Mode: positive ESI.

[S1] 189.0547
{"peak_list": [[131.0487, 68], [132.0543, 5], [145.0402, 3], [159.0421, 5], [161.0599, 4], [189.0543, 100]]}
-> Ion formula C11H9O3+; adduct and structure open. Confidence 1.00. tR 379 s.
Ranked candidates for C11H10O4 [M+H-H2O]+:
8-(hydroxymethyl)-7-methoxy-2H-chromen-2-one, COc1ccc2ccc(=O)oc2c1CO: 11%
something else: 89%
Assigned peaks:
189.0543 precursor
161.0599 C10H9O2+ (CO lost)
131.0487 C9H7O+ (C2H2O2 lost)

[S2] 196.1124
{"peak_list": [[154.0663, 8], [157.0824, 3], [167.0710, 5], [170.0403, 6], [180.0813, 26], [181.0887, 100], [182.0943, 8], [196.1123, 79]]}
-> C14H14N+; most likely C14H13N as [M+H]+. No structure assigned. Confidence 0.92. tR 350 s.
Assigned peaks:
196.1123 precursor
180.0813 C13H10N+ (CH4 lost)
154.0663 C11H8N+ (C3H6 lost)

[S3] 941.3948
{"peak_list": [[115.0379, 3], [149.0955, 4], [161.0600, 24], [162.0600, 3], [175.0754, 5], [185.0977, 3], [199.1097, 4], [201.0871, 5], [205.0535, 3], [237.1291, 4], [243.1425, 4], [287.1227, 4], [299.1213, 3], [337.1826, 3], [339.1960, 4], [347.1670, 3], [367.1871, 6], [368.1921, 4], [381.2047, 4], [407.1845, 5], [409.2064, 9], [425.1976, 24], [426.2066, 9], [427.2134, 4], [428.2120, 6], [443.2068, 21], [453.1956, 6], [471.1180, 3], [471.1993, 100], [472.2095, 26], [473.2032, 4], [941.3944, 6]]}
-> Ion formula C52H61O16+; adduct and structure open. Confidence 0.98. tR 291 s.
Assigned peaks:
941.3944 precursor
453.1956 C19H33O12+
443.2068 C25H31O7+
409.2064 C18H33O10+
407.1845 C25H27O5+
367.1871 C23H27O4+
339.1960 C22H27O3+
175.0754 C11H11O2+
161.0600 C10H9O2+
149.0955 C10H13O+

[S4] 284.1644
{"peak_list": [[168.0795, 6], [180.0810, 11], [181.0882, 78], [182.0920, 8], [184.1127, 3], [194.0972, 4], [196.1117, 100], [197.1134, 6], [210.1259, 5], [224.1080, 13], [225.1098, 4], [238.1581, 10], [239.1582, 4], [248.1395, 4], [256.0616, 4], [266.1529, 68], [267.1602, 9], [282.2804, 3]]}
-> C18H22NO2+; most likely C18H21NO2 as [M+H]+. No structure assigned. Confidence 0.90. tR 352 s.
Assigned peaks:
266.1529 C18H20NO+ (H2O lost)
238.1581 C17H20N+ (CH2O2 lost)
224.1080 C15H14NO+ (C3H8O lost)
210.1259 C15H16N+ (C3H6O2 lost)
196.1117 C14H14N+ (C4H8O2 lost)
194.0972 C14H12N+ (C4H10O2 lost)
180.0810 C13H10N+ (C5H12O2 lost)
168.0795 C12H10N+ (C6H12O2 lost)

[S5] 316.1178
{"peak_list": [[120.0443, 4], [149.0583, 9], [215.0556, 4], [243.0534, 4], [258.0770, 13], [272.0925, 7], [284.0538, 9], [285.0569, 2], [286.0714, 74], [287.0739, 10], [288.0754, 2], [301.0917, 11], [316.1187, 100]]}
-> Level 3: related to the [M+H]+ ion of buxifoliadine-H, COc1c(O)ccc2c(=O)c3c(O)cc(O)c(OC)c3n(C)c12, with +CH2 -O (-1.9793 Da). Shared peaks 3, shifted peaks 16. So [M+H]+ of C17H17NO5. The formula is firmer than the structure. tR 359 s.
Assigned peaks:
316.1187 precursor
286.0714 C15H12NO5+ (C2H6 lost)
272.0925 C15H14NO4+ (C2H4O lost)
258.0770 C14H12NO4+ (C3H6O lost)

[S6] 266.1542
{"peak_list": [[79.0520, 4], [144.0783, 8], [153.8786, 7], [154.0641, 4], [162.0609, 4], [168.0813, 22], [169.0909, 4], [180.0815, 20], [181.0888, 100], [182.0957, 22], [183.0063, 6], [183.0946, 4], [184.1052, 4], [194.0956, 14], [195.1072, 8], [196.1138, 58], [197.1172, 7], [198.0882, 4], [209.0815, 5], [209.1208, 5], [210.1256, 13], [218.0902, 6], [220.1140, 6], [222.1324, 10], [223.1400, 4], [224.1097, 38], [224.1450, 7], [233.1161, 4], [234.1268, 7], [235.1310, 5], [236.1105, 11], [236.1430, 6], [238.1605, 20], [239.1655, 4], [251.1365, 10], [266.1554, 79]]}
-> Ion formula C18H20NO+; adduct and structure open. Confidence 1.00. tR 350 s.
Assigned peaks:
266.1554 precursor
238.1605 C17H20N+ (CO lost)
236.1430 C17H18N+ (CH2O lost)
234.1268 C17H16N+ (CH4O lost)
224.1450 C16H18N+ (C2H2O lost)
210.1256 C15H16N+ (C3H4O lost)
194.0956 C14H12N+ (C4H8O lost)
182.0957 C13H12N+ (C5H8O lost)
180.0815 C13H10N+ (C5H10O lost)
168.0813 C12H10N+ (C6H10O lost)
154.0641 C11H8N+ (C7H12O lost)

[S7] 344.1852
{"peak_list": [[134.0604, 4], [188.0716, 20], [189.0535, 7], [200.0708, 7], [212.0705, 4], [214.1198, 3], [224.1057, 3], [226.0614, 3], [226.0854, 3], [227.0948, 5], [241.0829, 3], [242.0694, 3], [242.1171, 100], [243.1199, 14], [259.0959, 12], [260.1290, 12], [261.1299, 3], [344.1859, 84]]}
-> Ion formula C20H26NO4+; adduct and structure open. Confidence 1.00. tR 331 s.
Assigned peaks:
344.1859 precursor
260.1290 C15H18NO3+ (C5H8O lost)
259.0959 C15H15O4+ (C5H11N lost)
242.1171 C15H16NO2+ (C5H10O2 lost)
200.0708 C12H10NO2+ (C8H16O2 lost)
189.0535 C11H9O3+ (C9H17NO lost)
188.0716 C11H10NO2+ (C9H16O2 lost)

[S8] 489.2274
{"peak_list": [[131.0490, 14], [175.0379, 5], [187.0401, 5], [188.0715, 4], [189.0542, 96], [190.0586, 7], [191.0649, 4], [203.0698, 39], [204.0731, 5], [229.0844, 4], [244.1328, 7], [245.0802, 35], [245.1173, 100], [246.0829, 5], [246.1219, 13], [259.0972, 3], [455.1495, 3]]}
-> Ion formula C30H33O6+; adduct and structure open. Confidence 0.96. tR 380 s.
Assigned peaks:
245.1173 C15H17O3+
245.0802 C14H13O4+
229.0844 C14H13O3+
203.0698 C12H11O3+
189.0542 C11H9O3+
187.0401 C11H7O3+
175.0379 C10H7O3+
131.0490 C9H7O+

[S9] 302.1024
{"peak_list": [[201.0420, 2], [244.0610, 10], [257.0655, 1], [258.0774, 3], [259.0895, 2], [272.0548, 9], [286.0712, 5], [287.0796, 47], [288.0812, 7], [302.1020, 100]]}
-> C16H16NO5+; most likely C16H15NO5 as [M+H]+. No structure assigned. Likely class: Quinolines and derivatives. Confidence 1.00. tR 296 s.
Ranked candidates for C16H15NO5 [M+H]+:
Citpressine I, COc1cc(O)c2c(=O)c3ccc(O)c(OC)c3n(C)c2c1: 32%
grandisine I, COc1cc(O)c2c(=O)c3ccc(OC)c(O)c3n(C)c2c1: 9%
something else: 59%
Assigned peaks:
302.1020 precursor
286.0712 C15H12NO5+ (CH4 lost)
272.0548 C14H10NO5+ (C2H6 lost)
258.0774 C14H12NO4+ (C2H4O lost)
244.0610 C13H10NO4+ (C3H6O lost)

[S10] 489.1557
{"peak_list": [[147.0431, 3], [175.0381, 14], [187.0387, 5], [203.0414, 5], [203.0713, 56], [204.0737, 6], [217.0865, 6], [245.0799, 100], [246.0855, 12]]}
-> Ion formula C28H25O8+; adduct and structure open. Confidence 0.97. tR 385 s.
Assigned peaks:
245.0799 C14H13O4+
217.0865 C13H13O3+
203.0713 C12H11O3+
187.0387 C11H7O3+
175.0381 C10H7O3+

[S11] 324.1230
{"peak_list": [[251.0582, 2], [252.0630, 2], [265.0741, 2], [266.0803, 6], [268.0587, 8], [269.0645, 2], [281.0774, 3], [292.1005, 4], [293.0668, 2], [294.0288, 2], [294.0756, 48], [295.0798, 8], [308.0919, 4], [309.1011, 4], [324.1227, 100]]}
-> Ion formula C19H18NO4+; adduct and structure open. Confidence 1.00. tR 395 s.
Assigned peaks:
324.1227 precursor
308.0919 C18H14NO4+ (CH4 lost)
294.0756 C17H12NO4+ (C2H6 lost)
268.0587 C15H10NO4+ (C4H8 lost)
266.0803 C16H12NO3+ (C3H6O lost)
252.0630 C15H10NO3+ (C4H8O lost)

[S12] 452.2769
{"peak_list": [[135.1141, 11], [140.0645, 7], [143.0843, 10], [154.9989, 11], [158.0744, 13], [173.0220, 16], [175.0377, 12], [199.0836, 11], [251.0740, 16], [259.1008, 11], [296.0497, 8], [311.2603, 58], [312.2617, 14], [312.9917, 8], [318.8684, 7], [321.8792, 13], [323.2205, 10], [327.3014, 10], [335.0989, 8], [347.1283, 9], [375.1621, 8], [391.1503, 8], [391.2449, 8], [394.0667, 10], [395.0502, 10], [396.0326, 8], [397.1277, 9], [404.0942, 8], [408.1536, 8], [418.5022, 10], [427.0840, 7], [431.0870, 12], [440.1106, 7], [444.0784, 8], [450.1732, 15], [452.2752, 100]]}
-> [M+H]+ of LPE 16:1, C21H42NO7P (rule-based lipid annotation). tR 395 s.
Assigned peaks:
452.2752 precursor
323.2205 C19H31O4+ (C2H12NO3P lost)
311.2603 C19H35O3+ (C2H8NO4P lost)
143.0843 C11H11+

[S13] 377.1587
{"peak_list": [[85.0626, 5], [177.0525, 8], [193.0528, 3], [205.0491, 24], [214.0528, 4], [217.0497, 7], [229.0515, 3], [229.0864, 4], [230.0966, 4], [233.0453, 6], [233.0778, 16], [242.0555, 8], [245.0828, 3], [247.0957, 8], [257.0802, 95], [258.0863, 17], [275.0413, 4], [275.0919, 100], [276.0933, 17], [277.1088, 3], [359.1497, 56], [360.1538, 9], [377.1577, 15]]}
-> C20H25O7+; most likely C20H24O7 as [M+H]+. No structure assigned. Likely class: Coumarins and derivatives. Confidence 0.97. tR 381 s.
Assigned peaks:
377.1577 precursor
359.1497 C20H23O6+ (H2O lost)
275.0919 C15H15O5+ (C5H10O2 lost)
257.0802 C15H13O4+ (C5H12O3 lost)
247.0957 C14H15O4+ (C6H10O3 lost)
233.0453 C12H9O5+ (C8H16O2 lost)
229.0864 C14H13O3+ (C6H12O4 lost)
217.0497 C12H9O4+ (C8H16O3 lost)
205.0491 C11H9O4+ (C9H16O3 lost)

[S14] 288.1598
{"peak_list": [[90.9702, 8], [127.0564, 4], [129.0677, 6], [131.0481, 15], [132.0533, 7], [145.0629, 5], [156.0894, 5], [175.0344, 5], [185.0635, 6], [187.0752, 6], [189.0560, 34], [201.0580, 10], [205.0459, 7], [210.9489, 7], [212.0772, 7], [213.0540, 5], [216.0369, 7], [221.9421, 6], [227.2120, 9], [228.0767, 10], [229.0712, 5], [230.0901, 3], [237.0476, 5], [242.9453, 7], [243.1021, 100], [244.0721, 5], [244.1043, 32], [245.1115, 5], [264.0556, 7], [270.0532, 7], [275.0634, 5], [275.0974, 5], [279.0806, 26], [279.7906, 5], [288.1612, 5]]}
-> Ion formula C17H22NO3+; adduct and structure open. Confidence 0.95. tR 364 s.
Assigned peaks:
288.1612 precursor
243.1021 C15H15O3+ (C2H7N lost)
189.0560 C11H9O3+ (C6H13N lost)
187.0752 C12H11O2+ (C5H11NO lost)
131.0481 C9H7O+ (C8H15NO2 lost)

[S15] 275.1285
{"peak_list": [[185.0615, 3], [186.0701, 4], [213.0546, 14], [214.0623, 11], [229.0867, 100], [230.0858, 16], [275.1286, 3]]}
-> C16H19O4+; most likely C16H18O4 as [M+H]+. No structure assigned. Confidence 0.98. tR 292 s.
Ranked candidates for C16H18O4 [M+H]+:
CCOC(C)(C)C=Cc1cc2ccc(=O)oc2cc1O (in silico): 6%
CCOC(C)(C)C1Cc2cc3ccc(=O)oc3cc2O1 (in silico): 5%
CCOC1Cc2cc3ccc(=O)oc3cc2OC1(C)C (in silico): 3%
something else: 86%
Assigned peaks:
275.1286 precursor
229.0867 C14H13O3+ (C2H6O lost)
213.0546 C13H9O3+ (C3H10O lost)

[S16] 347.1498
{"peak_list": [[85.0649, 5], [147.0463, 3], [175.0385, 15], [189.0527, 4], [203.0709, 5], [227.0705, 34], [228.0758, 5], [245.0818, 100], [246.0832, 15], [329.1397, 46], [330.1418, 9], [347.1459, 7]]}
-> C19H23O6+; most likely C19H22O6 as [M+H]+. No structure assigned. Likely class: Coumarins and derivatives. Confidence 0.99. tR 353 s.
Ranked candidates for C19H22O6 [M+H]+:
CC(C)CC(=O)OC1C(O)c2c(ccc3ccc(=O)oc23)OC1(C)C: 47%
CCC(C)C(=O)OC1C(O)c2c(ccc3ccc(=O)oc23)OC1(C)C: 8%
CC(C)CC(=O)OC1c2c(ccc3ccc(=O)oc23)OC(C)(C)C1O: 3%
something else: 42%
Assigned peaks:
347.1459 precursor
329.1397 C19H21O5+ (H2O lost)
245.0818 C14H13O4+ (C5H10O2 lost)
227.0705 C14H11O3+ (C5H12O3 lost)
203.0709 C12H11O3+ (C7H12O3 lost)
189.0527 C11H9O3+ (C8H14O3 lost)
175.0385 C10H7O3+ (C9H16O3 lost)
85.0649 C5H9O+

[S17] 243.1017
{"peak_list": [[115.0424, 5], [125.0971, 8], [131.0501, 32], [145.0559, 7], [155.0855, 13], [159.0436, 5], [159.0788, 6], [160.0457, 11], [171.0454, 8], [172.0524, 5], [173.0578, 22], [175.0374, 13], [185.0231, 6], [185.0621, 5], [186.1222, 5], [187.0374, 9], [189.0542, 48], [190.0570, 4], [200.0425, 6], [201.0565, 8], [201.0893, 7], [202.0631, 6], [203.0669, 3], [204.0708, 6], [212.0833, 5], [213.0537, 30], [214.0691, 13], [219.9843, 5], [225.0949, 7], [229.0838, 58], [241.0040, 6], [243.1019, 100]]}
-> Ion formula C15H15O3+; adduct and structure open. Confidence 1.00. tR 326 s.
Assigned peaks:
243.1019 precursor
229.0838 C14H13O3+ (CH2 lost)
213.0537 C13H9O3+ (C2H6 lost)
201.0893 C13H13O2+ (C2H2O lost)
189.0542 C11H9O3+ (C4H6 lost)
187.0374 C11H7O3+ (C4H8 lost)
175.0374 C10H7O3+ (C5H8 lost)
171.0454 C11H7O2+ (C4H8O lost)
159.0788 C11H11O+ (C4H4O2 lost)
159.0436 C10H7O2+ (C5H8O lost)
155.0855 C12H11+ (C3H4O3 lost)
131.0501 C9H7O+ (C6H8O2 lost)

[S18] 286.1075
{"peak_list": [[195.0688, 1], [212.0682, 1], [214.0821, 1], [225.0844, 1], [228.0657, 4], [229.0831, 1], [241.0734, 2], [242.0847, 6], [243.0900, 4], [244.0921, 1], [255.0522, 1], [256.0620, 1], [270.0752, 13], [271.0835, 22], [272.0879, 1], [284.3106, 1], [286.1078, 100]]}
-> C16H16NO4+; most likely C16H15NO4 as [M+H]+. No structure assigned. Confidence 0.96. tR 375 s.
Assigned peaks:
286.1078 precursor
270.0752 C15H12NO4+ (CH4 lost)
256.0620 C14H10NO4+ (C2H6 lost)
228.0657 C13H10NO3+ (C3H6O lost)

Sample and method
Source: Citrus sinensis
MS platform: maXis 4G
Preparation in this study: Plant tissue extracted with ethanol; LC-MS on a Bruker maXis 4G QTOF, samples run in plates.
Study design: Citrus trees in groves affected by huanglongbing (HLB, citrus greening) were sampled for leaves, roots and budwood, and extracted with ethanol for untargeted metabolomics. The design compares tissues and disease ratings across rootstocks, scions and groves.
Material: Roots
Health: Sick
Genotype: rootstock: Swingle
Hlb disease rating: 3
Strain: Hamlin
Title: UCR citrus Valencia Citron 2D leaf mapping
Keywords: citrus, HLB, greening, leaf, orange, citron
